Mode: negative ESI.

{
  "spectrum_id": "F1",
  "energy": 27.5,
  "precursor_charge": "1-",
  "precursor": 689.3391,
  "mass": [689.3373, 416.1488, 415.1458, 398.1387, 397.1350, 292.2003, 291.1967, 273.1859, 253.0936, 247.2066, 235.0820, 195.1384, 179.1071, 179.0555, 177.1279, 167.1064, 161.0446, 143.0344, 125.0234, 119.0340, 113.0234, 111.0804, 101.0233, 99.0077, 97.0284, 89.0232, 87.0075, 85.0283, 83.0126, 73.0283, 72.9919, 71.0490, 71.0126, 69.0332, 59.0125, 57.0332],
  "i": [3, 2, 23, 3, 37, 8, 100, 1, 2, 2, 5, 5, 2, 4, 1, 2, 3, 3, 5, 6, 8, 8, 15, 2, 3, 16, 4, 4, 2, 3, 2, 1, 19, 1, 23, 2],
  "assignment": ["C33H53O15- (precursor)", "", "C15H27O13-", "", "C15H25O12-", "", "C18H27O3-", "", "", "", "C9H15O7-", "C12H19O2-", "", "C6H11O6-", "", "", "", "", "", "", "", "", "", "", "", "", "", "", "", "", "", "", "", "", "", ""]
}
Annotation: The ion is C33H53O15-. Likely class: Fatty Acyls.

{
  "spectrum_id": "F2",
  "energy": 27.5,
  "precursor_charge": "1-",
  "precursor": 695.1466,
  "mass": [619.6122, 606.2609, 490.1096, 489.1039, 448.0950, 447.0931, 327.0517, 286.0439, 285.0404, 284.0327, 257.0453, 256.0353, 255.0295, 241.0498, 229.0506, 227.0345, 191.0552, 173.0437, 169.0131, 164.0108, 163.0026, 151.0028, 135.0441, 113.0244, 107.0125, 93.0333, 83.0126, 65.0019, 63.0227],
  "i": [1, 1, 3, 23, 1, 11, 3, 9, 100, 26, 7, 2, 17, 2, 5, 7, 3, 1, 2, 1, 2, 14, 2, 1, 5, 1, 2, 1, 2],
  "assignment": ["", "", "", "C23H21O12-", "", "C21H19O11-", "", "", "C15H9O6-", "C15H8O6-•", "C14H9O5-", "", "", "", "C13H9O4-", "C13H7O4-", "", "", "", "", "", "", "", "", "", "", "", "", ""]
}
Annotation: Kaempferol 3-(6''-malonylglucoside)-7-glucoside, O=C(O)CC(=O)OCC1OC(Oc2c(-c3ccc(O)cc3)oc3cc(OC4OC(CO)C(O)C(O)C4O)cc(O)c3c2=O)C(O)C(O)C1O or a close isomer (C30H32O19, [M-H]-). Likely class: Flavonoids.

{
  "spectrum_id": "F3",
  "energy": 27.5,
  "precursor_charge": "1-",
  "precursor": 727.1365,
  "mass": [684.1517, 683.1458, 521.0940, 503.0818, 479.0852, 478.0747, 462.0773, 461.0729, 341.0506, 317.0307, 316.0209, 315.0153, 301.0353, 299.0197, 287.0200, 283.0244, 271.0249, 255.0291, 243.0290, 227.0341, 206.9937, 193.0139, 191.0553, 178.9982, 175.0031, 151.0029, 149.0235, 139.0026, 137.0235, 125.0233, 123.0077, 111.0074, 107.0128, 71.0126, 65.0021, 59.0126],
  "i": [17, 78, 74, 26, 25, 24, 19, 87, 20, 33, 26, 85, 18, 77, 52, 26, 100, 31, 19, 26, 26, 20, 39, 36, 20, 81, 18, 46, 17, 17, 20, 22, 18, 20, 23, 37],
  "assignment": ["", "C29H31O19- (CO2 lost)", "C23H21O14-", "", "C21H19O13-", "C21H18O13-•", "", "C21H17O12-", "", "C15H9O8-", "", "", "C15H9O7-", "", "", "", "", "", "", "", "", "C9H5O5-", "", "", "", "", "", "", "", "", "", "", "", "", "", ""]
}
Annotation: C30H31O21-; most likely C30H32O21 as [M-H]-. No structure assigned. Likely class: Flavonoids.

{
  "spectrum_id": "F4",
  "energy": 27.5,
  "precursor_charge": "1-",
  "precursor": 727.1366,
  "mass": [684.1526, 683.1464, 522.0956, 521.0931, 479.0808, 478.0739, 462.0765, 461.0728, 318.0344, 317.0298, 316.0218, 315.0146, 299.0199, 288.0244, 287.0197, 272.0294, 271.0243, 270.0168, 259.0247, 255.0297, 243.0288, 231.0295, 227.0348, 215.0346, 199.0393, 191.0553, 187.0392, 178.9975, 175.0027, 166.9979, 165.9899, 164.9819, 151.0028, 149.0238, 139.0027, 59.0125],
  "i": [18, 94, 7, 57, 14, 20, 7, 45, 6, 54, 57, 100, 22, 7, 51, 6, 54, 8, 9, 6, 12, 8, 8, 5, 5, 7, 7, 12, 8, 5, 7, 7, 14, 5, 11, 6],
  "assignment": ["", "C29H31O19- (CO2 lost)", "", "C23H21O14-", "", "", "", "C21H17O12-", "", "", "", "", "", "", "", "", "", "", "C13H7O6-", "", "", "C12H7O5-", "C13H7O4-", "C12H7O4-", "", "", "", "", "", "", "", "", "", "C8H5O3-", "", ""]
}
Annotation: C30H31O21-; most likely C30H32O21 as [M-H]-. No structure assigned. Likely class: Flavonoids.

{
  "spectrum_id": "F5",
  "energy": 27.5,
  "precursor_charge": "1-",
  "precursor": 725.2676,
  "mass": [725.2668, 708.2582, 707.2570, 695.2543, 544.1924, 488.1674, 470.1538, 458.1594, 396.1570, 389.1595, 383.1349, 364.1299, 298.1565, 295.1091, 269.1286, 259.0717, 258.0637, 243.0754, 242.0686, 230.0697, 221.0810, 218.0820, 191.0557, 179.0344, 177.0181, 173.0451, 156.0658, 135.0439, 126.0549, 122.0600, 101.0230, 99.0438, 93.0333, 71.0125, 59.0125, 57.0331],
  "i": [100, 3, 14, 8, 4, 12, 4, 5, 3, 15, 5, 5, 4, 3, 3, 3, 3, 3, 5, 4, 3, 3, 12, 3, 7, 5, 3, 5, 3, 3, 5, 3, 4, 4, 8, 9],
  "assignment": ["C28H38FN10O12- (precursor)", "", "C28H36FN10O11- (H2O lost)", "C27H36FN10O11- (CH2O lost)", "", "", "", "", "C21H22N3O5-", "", "", "", "C17H20N3O2-", "", "C9H14FN8O-", "", "", "", "", "", "", "", "", "", "", "", "", "", "C4H6N4O-•", "C5H6N4-•", "", "", "C4H3N3-•", "", "", ""]
}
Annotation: Ion C28H38FN10O12-; neutral C28H39FN10O12, RDBE 14; structure open.

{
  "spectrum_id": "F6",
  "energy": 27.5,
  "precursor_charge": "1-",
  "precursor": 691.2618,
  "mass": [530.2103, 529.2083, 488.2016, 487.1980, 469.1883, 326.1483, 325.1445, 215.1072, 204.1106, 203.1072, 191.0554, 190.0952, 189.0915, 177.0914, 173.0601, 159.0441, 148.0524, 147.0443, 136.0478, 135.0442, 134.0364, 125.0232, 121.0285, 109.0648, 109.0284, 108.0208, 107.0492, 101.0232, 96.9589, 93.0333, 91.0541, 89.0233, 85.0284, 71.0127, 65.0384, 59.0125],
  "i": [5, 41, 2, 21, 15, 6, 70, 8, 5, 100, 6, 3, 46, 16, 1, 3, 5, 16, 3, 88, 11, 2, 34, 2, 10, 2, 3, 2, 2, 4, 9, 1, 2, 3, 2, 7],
  "assignment": ["", "C28H33O10-", "", "C26H31O9-", "C26H29O8-", "", "C20H21O4-", "C14H15O2-", "", "C13H15O2-", "", "", "C12H13O2-", "C11H13O2-", "", "", "", "", "", "", "", "", "", "", "", "", "", "", "", "", "", "", "", "", "", ""]
}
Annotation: C34H43O15-; most likely C34H44O15 as [M-H]-. No structure assigned.

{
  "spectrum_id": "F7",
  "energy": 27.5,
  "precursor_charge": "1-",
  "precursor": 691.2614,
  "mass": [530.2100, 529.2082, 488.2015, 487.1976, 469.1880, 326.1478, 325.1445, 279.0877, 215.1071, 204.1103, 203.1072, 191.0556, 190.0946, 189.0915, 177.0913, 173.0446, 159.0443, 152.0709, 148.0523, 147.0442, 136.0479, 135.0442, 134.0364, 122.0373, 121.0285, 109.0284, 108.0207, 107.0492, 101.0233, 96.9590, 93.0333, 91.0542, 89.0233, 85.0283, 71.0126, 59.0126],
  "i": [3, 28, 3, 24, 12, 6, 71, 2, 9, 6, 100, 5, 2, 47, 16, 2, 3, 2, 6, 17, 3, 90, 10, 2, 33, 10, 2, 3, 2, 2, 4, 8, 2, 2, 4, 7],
  "assignment": ["", "C28H33O10-", "", "C26H31O9-", "C26H29O8-", "", "C20H21O4-", "", "C14H15O2-", "", "C13H15O2-", "C7H11O6-", "", "C12H13O2-", "", "", "", "", "", "", "", "", "", "", "", "", "", "", "", "", "", "", "", "", "", ""]
}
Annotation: C34H43O15-; most likely C34H44O15 as [M-H]-. No structure assigned.

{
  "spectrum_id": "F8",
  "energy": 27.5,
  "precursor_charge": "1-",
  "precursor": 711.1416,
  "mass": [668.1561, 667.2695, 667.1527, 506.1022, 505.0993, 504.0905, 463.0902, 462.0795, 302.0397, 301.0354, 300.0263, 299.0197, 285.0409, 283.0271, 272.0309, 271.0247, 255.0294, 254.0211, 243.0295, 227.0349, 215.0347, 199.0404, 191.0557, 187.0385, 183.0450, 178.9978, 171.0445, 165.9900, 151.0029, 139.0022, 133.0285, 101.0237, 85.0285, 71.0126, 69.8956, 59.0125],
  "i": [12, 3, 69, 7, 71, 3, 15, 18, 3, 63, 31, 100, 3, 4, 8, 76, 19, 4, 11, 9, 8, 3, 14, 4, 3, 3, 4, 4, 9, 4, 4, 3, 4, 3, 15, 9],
  "assignment": ["", "", "C29H31O18- (CO2 lost)", "", "C23H21O13-", "", "C21H19O12-", "", "", "C15H9O7-", "", "", "", "", "", "", "", "", "C13H7O5-", "C13H7O4-", "C12H7O4-", "", "C7H11O6-", "", "", "", "", "", "", "", "", "", "", "", "", ""]
}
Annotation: quercetin 3-O-(6''-malonyl-glucoside) 7-O-glucoside, O=C(O)CC(=O)OCC1OC(Oc2c(-c3ccc(O)c(O)c3)oc3cc(OC4OC(CO)C(O)C(O)C4O)cc(O)c3c2=O)C(O)C(O)C1O or a close isomer (C30H32O20, [M-H]-). Likely class: Flavonoids.
Chance of each structure for C30H32O20 [M-H]-: 0.16 quercetin 3-O-(6''-malonyl-glucoside) 7-O-glucoside, O=C(O)CC(=O)OCC1OC(Oc2c(-c3ccc(O)c(O)c3)oc3cc(OC4OC(CO)C(O)C(O)C4O)cc(O)c3c2=O)C(O)C(O)C1O; 0.08 O=C(O)CC(=O)OCC1OC(Oc2c(-c3ccc(OC4OC(CO)C(O)C(O)C4O)c(O)c3)oc3cc(O)cc(O)c3c2=O)C(O)C(O)C1O; 0.76 other

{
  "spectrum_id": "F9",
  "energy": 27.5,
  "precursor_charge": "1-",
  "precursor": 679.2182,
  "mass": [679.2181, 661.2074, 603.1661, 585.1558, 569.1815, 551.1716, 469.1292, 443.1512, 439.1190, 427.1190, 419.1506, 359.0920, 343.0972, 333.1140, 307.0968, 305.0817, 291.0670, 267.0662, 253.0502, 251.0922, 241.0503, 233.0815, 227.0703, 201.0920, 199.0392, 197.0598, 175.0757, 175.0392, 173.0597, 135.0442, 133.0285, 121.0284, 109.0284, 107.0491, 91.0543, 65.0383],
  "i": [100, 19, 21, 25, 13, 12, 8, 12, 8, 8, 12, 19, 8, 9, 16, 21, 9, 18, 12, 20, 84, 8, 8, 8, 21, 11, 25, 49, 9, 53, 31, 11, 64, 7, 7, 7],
  "assignment": ["C39H35O11- (precursor)", "C39H33O10- (H2O lost)", "C36H27O9- (C3H8O2 lost)", "C36H25O8- (C3H10O3 lost)", "C33H29O9-", "C33H27O8-", "C28H21O7-", "C27H23O6-", "C27H19O6-", "C26H19O6-", "C25H23O6-", "C22H15O5-", "C22H15O4-", "C21H17O4-", "", "C19H13O4-", "C18H11O4-", "C16H11O4-", "C15H9O4-", "C13H15O5-", "C14H9O4-", "C13H13O4-", "", "C13H13O2-", "", "", "", "", "", "", "", "", "", "", "", ""]
}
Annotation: C39H35O11-; most likely C39H36O11 as [M-H]-. No structure assigned.

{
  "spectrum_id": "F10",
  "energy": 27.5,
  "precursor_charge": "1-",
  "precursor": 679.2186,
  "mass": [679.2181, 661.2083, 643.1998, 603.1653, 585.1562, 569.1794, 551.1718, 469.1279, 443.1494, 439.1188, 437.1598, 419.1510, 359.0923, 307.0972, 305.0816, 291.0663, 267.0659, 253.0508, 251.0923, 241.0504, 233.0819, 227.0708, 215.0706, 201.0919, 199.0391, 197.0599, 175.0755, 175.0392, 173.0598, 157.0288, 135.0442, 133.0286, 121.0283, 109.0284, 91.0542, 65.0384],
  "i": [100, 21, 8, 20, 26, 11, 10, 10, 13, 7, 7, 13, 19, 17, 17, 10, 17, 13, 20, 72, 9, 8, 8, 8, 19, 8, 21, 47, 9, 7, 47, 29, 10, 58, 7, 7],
  "assignment": ["C39H35O11- (precursor)", "C39H33O10- (H2O lost)", "C39H31O9- (2 H2O lost)", "C36H27O9- (C3H8O2 lost)", "C36H25O8- (C3H10O3 lost)", "", "C33H27O8-", "", "C27H23O6-", "C27H19O6-", "", "C25H23O6-", "C22H15O5-", "C19H15O4-", "C19H13O4-", "C18H11O4-", "C16H11O4-", "C15H9O4-", "C13H15O5-", "C14H9O4-", "C13H13O4-", "C14H11O3-", "", "C13H13O2-", "", "", "", "", "", "", "", "", "", "", "", ""]
}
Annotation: C39H35O11-; most likely C39H36O11 as [M-H]-. No structure assigned.

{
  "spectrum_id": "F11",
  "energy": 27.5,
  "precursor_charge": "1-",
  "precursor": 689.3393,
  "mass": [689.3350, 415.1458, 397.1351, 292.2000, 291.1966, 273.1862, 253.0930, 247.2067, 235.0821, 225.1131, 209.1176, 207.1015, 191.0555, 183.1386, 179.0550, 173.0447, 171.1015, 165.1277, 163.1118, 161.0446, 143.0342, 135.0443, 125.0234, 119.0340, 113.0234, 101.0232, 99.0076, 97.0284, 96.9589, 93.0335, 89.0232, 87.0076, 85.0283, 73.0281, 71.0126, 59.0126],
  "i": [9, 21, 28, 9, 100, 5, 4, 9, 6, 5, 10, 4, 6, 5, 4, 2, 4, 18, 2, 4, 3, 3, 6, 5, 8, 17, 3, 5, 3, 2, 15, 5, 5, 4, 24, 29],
  "assignment": ["C33H53O15- (precursor)", "C15H27O13-", "C15H25O12-", "", "C18H27O3-", "C18H25O2-", "", "C17H27O-", "C9H15O7-", "C12H17O4-", "", "", "C7H11O6-", "C11H19O2-", "", "", "", "", "", "", "", "", "", "", "", "", "", "", "", "", "", "", "", "", "", ""]
}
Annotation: The ion is C33H53O15-. Likely class: Fatty Acyls.

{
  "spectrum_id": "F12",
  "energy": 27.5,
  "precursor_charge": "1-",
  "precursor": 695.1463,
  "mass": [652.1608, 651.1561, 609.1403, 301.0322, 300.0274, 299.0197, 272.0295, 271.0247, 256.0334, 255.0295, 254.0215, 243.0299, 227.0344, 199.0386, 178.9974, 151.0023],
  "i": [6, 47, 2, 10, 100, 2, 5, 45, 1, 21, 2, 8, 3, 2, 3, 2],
  "assignment": ["", "C29H31O17- (CO2 lost)", "", "", "C15H8O7-•", "", "", "", "", "", "", "C13H7O5-", "C13H7O4-", "", "", ""]
}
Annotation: Level 3: related to the [M-H]- ion of Quercetin 3-O-malonylglucoside, O=C(O)CC(=O)OCC1OC(Oc2c(-c3ccc(O)c(O)c3)oc3cc(O)cc(O)c3c2=O)C(O)C(O)C1O, with +C6H10O4 (+146.0579 Da). (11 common, 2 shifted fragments) That gives C30H32O19 ([M-H]-). The scaffold is a hypothesis.

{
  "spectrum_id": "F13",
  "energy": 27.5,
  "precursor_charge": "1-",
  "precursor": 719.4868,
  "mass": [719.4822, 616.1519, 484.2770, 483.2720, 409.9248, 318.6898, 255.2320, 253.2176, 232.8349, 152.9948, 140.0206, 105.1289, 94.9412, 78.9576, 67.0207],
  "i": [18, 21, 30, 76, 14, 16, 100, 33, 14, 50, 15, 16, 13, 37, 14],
  "assignment": ["C38H72O10P- (precursor)", "", "", "", "", "", "", "C16H29O2-", "", "", "", "", "", "", ""]
}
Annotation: Lipid: PG 16:0_16:1 (C38H73O10P, [M-H]-).

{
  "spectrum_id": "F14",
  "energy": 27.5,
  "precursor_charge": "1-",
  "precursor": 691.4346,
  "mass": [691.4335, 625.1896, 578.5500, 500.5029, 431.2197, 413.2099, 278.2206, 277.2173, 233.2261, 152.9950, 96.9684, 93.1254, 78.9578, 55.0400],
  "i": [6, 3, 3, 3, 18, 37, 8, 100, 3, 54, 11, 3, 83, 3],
  "assignment": ["C39H64O8P- (precursor)", "", "", "", "", "C21H34O6P-", "", "C18H29O2-", "", "", "", "", "", ""]
}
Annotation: Fragments are those of a phosphatidic acid. Mass fits PA 18:3_18:3, C39H65O8P, as [M-H]-.

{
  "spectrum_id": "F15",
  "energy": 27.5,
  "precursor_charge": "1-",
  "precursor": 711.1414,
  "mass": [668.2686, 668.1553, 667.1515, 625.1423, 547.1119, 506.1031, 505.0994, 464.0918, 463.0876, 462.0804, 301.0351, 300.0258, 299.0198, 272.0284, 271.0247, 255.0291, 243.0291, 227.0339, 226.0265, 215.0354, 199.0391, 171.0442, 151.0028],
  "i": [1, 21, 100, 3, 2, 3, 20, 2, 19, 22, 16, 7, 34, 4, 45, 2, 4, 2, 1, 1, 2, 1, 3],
  "assignment": ["", "", "C29H31O18- (CO2 lost)", "", "", "", "C23H21O13-", "", "C21H19O12-", "C21H18O12-•", "C15H9O7-", "", "", "", "", "", "", "", "", "", "", "", ""]
}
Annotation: quercetin 3-O-(6''-malonyl-glucoside) 7-O-glucoside, O=C(O)CC(=O)OCC1OC(Oc2c(-c3ccc(O)c(O)c3)oc3cc(OC4OC(CO)C(O)C(O)C4O)cc(O)c3c2=O)C(O)C(O)C1O or a close isomer (C30H32O20, [M-H]-). Likely class: Flavonoids.
Chance of each structure for C30H32O20 [M-H]-: 0.16 quercetin 3-O-(6''-malonyl-glucoside) 7-O-glucoside, O=C(O)CC(=O)OCC1OC(Oc2c(-c3ccc(O)c(O)c3)oc3cc(OC4OC(CO)C(O)C(O)C4O)cc(O)c3c2=O)C(O)C(O)C1O; 0.08 O=C(O)CC(=O)OCC1OC(Oc2c(-c3ccc(OC4OC(CO)C(O)C(O)C4O)c(O)c3)oc3cc(O)cc(O)c3c2=O)C(O)C(O)C1O; 0.76 other

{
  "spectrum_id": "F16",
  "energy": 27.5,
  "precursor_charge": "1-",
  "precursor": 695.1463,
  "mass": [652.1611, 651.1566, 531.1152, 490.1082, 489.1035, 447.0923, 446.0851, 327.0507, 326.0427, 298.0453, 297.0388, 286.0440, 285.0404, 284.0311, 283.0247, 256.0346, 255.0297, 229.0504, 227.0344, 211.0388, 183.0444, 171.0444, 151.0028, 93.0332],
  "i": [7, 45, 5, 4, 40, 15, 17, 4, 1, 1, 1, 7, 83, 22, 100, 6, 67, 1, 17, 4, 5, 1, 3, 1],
  "assignment": ["", "C29H31O17- (CO2 lost)", "C25H23O13-", "", "C23H21O12-", "", "C21H18O11-•", "C17H11O7-", "", "", "", "", "C15H9O6-", "", "", "", "", "", "C13H7O4-", "", "", "", "", ""]
}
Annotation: C30H31O19-; most likely C30H32O19 as [M-H]-. No structure assigned. Likely class: Flavonoids.
Chance of each structure for C30H32O19 [M-H]-: 0.30 Kaempferol 3-(6''-malonylglucoside)-7-glucoside, O=C(O)CC(=O)OCC1OC(Oc2c(-c3ccc(O)cc3)oc3cc(OC4OC(CO)C(O)C(O)C4O)cc(O)c3c2=O)C(O)C(O)C1O; 0.04 O=C(O)CC(=O)OCC1OC(Oc2cc(O)c3c(=O)c(OC4OC(CO)C(O)C(O)C4O)c(-c4ccc(O)cc4)oc3c2)C(O)C(O)C1O (in silico); 0.66 other

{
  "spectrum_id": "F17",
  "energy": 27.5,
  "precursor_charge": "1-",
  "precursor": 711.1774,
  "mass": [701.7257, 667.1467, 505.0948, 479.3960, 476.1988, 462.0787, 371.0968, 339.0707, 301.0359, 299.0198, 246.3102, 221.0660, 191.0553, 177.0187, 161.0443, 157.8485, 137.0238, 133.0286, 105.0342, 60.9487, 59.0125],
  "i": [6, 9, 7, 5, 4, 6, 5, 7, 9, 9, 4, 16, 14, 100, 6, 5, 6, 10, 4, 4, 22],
  "assignment": ["", "", "", "", "", "", "", "", "C15H9O7-", "", "", "", "", "C9H5O4-", "", "", "C7H5O3-", "", "C7H5O-", "", ""]
}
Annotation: The ion is C31H35O19-.

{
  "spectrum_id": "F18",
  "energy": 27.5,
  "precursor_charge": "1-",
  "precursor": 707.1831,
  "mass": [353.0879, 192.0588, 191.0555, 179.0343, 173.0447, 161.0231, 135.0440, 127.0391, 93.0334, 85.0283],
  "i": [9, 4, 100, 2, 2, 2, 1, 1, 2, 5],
  "assignment": ["C16H17O9-", "", "C7H11O6-", "", "", "", "", "", "", ""]
}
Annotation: The ion is C32H35O18-. Likely class: Organooxygen compounds.
Chance of each structure for C16H18O9 [2M-H]-: 0.30 Chlorogenic Acid, O=C(C=Cc1ccc(O)c(O)c1)OC1CC(O)(C(=O)O)CC(O)C1O; 0.70 other

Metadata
Source given for the study: Morus alba
Instrument: Q Exactive
Title: Reference metabolome of Morus alba, several tissues, redundant spectra removed
